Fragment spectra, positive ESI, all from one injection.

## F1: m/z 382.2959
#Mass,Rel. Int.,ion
60.081,268,C3H10N+
69.070,630,C5H9+
81.070,122,C6H9+
83.086,151,C6H11+
85.029,916,C4H5O2+
95.086,64,C7H11+
109.101,255,C8H13+
123.117,219,C9H15+
147.117,54,C11H15+
382.294,999,C22H40NO4+ precursor
Best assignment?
The ion is C22H40NO4+. Observed at 280 s.

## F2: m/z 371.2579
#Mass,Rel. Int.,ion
71.086,179,
95.086,195,C7H11+
107.086,179,C8H11+
215.180,599,C16H23+
245.153,195,C16H21O2+
325.252,999,C23H33O+ loss of CH2O2
326.256,305,
335.237,227,C24H31O+ loss of 2 H2O
353.248,465,C24H33O2+ loss of H2O
371.259,304,C24H35O3+ precursor
Annotation?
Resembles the [M+H-2H2O]+ spectrum of 12-Ketolithocholic acid (CC(CCC(=O)O)C1CCC2C3CCC4CC(O)CCC4(C)C3CC(=O)C12C, m/z 355.2632); the precursor differs by +O. That gives C24H35O3+. The link is tentative. Observed at 281 s.

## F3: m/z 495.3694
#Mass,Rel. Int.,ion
69.070,110,C5H9+
81.070,279,C6H9+
95.086,204,C7H11+
107.086,108,C8H11+
109.101,121,C8H13+
121.101,126,C9H13+
126.022,541,
149.132,107,C11H17+
165.091,999,C10H13O2+
205.122,188,C13H17O2+
Which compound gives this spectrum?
C29H51O6+; most likely C29H50O6 as [M+H]+. No structure assigned. Class: Prenol lipids. Observed at 282 s.

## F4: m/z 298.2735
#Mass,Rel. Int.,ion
67.055,137,C5H7+
81.070,188,C6H9+
83.086,152,C6H11+
95.086,196,C7H11+
109.101,119,C8H13+
133.065,194,
232.929,156,
250.252,122,C17H32N+ loss of CH4O2
280.263,999,C18H34NO+ loss of H2O
281.266,215,
Best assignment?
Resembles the [M+H]+ spectrum of SPB 17:1;O2 (m/z 286.2741); the precursor differs by +C. That gives C18H35NO2 ([M+H]+). The link is tentative. Observed at 286 s.

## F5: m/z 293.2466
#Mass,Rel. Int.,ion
67.055,596,C5H7+
81.070,999,C6H9+
83.086,117,C6H11+
90.977,155,
93.070,194,C7H9+
95.086,707,C7H11+
107.086,195,C8H11+
109.101,444,C8H13+
123.116,124,C9H15+
151.111,178,C10H15O+
Which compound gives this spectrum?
The ion is C19H33O2+. Class: Fatty Acyls. Observed at 289 s.

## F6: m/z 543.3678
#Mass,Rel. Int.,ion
95.086,300,C7H11+
109.101,268,C8H13+
121.101,239,C9H13+
135.117,209,C10H15+
173.133,340,C13H17+
187.148,907,C14H19+
191.179,999,C14H23+
192.183,185,
233.153,187,C15H21O2+
307.190,280,C18H27O4+
What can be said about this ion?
C33H51O6+; most likely C33H50O6 as [M+H]+. No structure assigned. Class: Prenol lipids. Observed at 291 s.

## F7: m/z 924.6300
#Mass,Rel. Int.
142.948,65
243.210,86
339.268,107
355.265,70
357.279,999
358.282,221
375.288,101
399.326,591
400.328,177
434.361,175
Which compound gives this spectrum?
No confident match or formula. Observed at 298 s.

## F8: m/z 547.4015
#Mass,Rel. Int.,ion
95.086,176,C7H11+
177.164,144,C13H21+
187.148,156,C14H19+
189.164,339,C14H21+
191.180,200,C14H23+
203.180,999,C15H23+
204.183,151,
205.159,300,C14H21O+
409.347,445,C29H45O+
410.351,175,
Identity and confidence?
C33H55O6+; most likely C33H54O6 as [M+H]+. No structure assigned. Class: Prenol lipids. Observed at 300 s.
Ranked candidates for C33H54O6 [M+H]+: CC1(C)CCC2(C(=O)OCC(O)CO)CCC3(C)C(=CCC4C5(C)CC(O)C(O)C(C)(C)C5CCC43C)C2C1 (in silico): 8% | CC1CCC2(C(=O)OCC(O)CO)CCC3(C)C(=CCC4C5(C)CC(O)C(O)C(C)(C)C5CCC43C)C2C1C (in silico): 6% | none of these: 86%

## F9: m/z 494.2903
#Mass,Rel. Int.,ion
81.070,246,C6H9+
95.086,295,C7H11+
107.086,147,C8H11+
109.101,365,C8H13+
121.101,223,C9H13+
149.133,151,C11H17+
165.091,999,C10H13O2+
189.163,232,C14H21+
205.122,230,C13H17O2+
385.274,177,C25H37O3+
Annotation?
Precursor ion composition C27H44NO5S+; no structure assigned. Observed at 302 s.

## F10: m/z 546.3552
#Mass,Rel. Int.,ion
60.081,69,C3H10N+
67.055,35,
86.097,235,C5H12N+
104.107,847,C5H14NO+
109.101,35,
119.086,67,C9H11+
125.000,67,C2H6O4P+
148.004,90,
184.073,999,C5H15NO4P+
546.355,107,C28H53NO7P+ precursor
What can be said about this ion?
Fragments are those of a lysophosphatidylcholine. Mass fits LPC 20:3, C28H52NO7P, as [M+H]+. Observed at 309 s.

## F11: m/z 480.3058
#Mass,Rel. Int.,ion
81.070,231,C6H9+
86.097,432,C5H12N+
95.086,252,C7H11+
104.107,999,C5H14NO+
125.000,341,C2H6O4P+
126.022,266,
165.091,527,C10H13O2+
184.073,373,C5H15NO4P+
339.290,867,C21H39O3+
340.293,254,
Best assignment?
The ion is C23H47NO7P+. Class: Glycerophospholipids. Observed at 312 s.

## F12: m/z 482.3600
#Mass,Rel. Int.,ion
86.097,163,C5H12N+
104.107,999,C5H14NO+
105.110,79,
125.000,83,C2H6O4P+
165.091,166,
166.094,98,
184.073,196,C5H15NO4P+
381.133,77,
427.352,93,
482.361,127,C24H53NO6P+ precursor
What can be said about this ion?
Tentative: LPC O-16:0 (C24H52NO6P, [M+H]+). Class: ether lysophosphatidylcholine. Observed at 314 s.

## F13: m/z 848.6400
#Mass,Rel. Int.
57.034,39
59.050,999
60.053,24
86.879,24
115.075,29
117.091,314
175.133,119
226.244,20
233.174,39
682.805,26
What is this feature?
Unassigned. Observed at 316 s.

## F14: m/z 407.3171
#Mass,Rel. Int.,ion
57.070,651,C4H9+
69.070,999,C5H9+
71.086,569,C5H11+
81.070,317,C6H9+
83.086,867,C6H11+
95.085,459,C7H11+
97.101,574,C7H13+
111.117,378,C8H15+
151.075,290,C9H11O2+
165.091,465,C10H13O2+
What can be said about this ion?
Tentative composition C25H43O4+. Observed at 317 s.

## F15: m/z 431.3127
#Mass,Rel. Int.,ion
69.070,155,C5H9+
81.070,239,C6H9+
95.085,223,C7H11+
109.101,175,C8H13+
151.075,704,C9H11O2+
152.079,130,
177.091,156,C11H13O2+
191.106,242,C12H15O2+
307.262,244,
431.316,999,C25H44NaO4+ precursor
Which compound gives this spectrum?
The ion is C25H44NaO4+. This ion alone may not settle the call. Observed at 321 s.

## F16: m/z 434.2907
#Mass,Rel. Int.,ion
81.070,268,C6H9+
95.086,264,C7H11+
109.101,250,C8H13+
120.011,448,C3H6NO2S+
122.027,361,C3H8NO2S+
179.037,999,C6H11O4S+
196.064,697,C6H14NO4S+
211.096,220,C11H15O4+
326.269,229,C19H36NO3+
358.241,421,C19H36NO3S+ loss of C3H8O2
Best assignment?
C22H44NO5S+; most likely C22H43NO5S as [M+H]+. No structure assigned. Class: Carboxylic acids and derivatives. Observed at 321 s.
Ranked candidates for C22H43NO5S [M+H]+: CCCCCCCCCCCCCCCC(=O)NC(CSCC(O)CO)C(=O)O: 50% | CCCCCCCCCCCCCCCC(=O)NC(CSC(CO)CO)C(=O)O: 9% | none of these: 41%

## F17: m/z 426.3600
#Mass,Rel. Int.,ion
60.081,137,C3H10N+
81.070,30,
85.029,999,C4H5O2+
86.032,40,
95.086,40,C7H11+
109.101,32,
151.075,79,C9H11O2+
165.091,64,C10H13O2+
191.107,28,
426.358,389,C25H48NO4+ precursor
What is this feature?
The ion is C25H48NO4+. Class: Fatty Acyls. Observed at 323 s.

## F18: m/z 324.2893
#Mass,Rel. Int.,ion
57.070,999,C4H9+
69.070,705,C5H9+
71.086,935,C5H11+
83.086,774,C6H11+
85.101,641,C6H13+
95.086,637,C7H11+
97.101,680,C7H13+
135.117,645,C10H15+
247.242,821,C18H31+ loss of C2H7NO2
265.252,743,C18H33O+ loss of C2H5NO
Which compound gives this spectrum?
Level 3: related to FA 18:1 amide, with +C2H2O (+42.0106 Da). That gives C20H37NO2 ([M+H]+). Probably an acetyl group added; the site is not known. The link is tentative. Observed at 323 s.

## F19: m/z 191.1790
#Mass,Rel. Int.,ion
93.070,224,C7H9+ loss of C7H14
95.086,287,C7H11+ loss of C7H12
107.060,205,
107.085,241,C8H11+ loss of C6H12
109.101,210,C8H13+ loss of C6H10
121.101,502,C9H13+ loss of C5H10
125.071,161,
135.117,601,C10H15+ loss of C4H8
149.133,180,C11H17+ loss of C3H6
191.179,999,C14H23+ precursor
Identity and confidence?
The ion is C14H23+. Observed at 324 s.

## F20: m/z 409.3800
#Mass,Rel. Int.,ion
57.070,999,C4H9+
69.070,475,C5H9+
81.070,675,C6H9+
95.086,797,C7H11+
109.101,808,C8H13+
121.101,396,C9H13+
123.117,519,C9H15+
143.081,516,
156.139,536,
409.384,624,C30H49+ precursor
What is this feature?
The ion is C30H49+. Observed at 344 s.

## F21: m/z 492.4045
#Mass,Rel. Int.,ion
57.070,214,C4H9+
69.070,273,C5H9+
83.086,249,C6H11+
89.060,428,
95.085,176,C7H11+
97.101,202,C7H13+
133.086,242,
167.070,999,C9H11O3+
429.336,769,C28H45O3+ loss of C2H9NO
430.340,280,
Identity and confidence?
The ion is C30H54NO4+. Observed at 349 s.

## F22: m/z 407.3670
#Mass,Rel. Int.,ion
69.070,432,C5H9+
81.070,932,C6H9+
95.086,967,C7H11+
107.086,577,C8H11+
109.101,925,C8H13+
121.101,407,C9H13+
123.117,536,C9H15+
135.117,435,C10H15+
149.132,421,C11H17+
407.367,999,C30H47+ precursor
Identity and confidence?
The ion is C30H47+. Observed at 349 s.

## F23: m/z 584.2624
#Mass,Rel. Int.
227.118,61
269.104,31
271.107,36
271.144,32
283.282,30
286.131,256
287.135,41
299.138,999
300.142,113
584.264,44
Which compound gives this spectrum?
Unassigned. Observed at 356 s.

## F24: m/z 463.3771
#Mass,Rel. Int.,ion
57.070,373,C4H9+
71.086,224,C5H11+
83.086,182,C6H11+
85.101,232,C6H13+
95.086,240,C7H11+
127.075,539,C7H11O2+
139.075,999,C8H11O2+
177.092,203,C11H13O2+
445.369,428,C29H49O3+ loss of H2O
463.380,460,C29H51O4+ precursor
Which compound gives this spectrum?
The ion is C29H51O4+. Observed at 362 s.

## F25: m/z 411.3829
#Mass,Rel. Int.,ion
57.070,68,C4H9+
67.055,137,C5H7+
81.070,46,C6H9+
109.101,999,C8H13+
110.105,104,
127.112,51,C8H15O+
Annotation?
The ion is C26H51O3+. Class: Fatty Acyls. Observed at 363 s.

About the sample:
Species: Mus musculus
Mass spectrometer: Q Exactive
Preparation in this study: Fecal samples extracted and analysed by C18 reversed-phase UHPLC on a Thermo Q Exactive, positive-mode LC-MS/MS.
This injection: latitude and longitude as deposited: 42.06 N, 87.67 W; medium: high-fat diet; time: day 4 of sleep disruption; strain: C57BL/6N; treatment: sleep disruption; material: feces; method: C18 RP UHPLC, Q Exactive, positive mode
Project: ONR MouseStudy
Keywords: Sleep Disruption
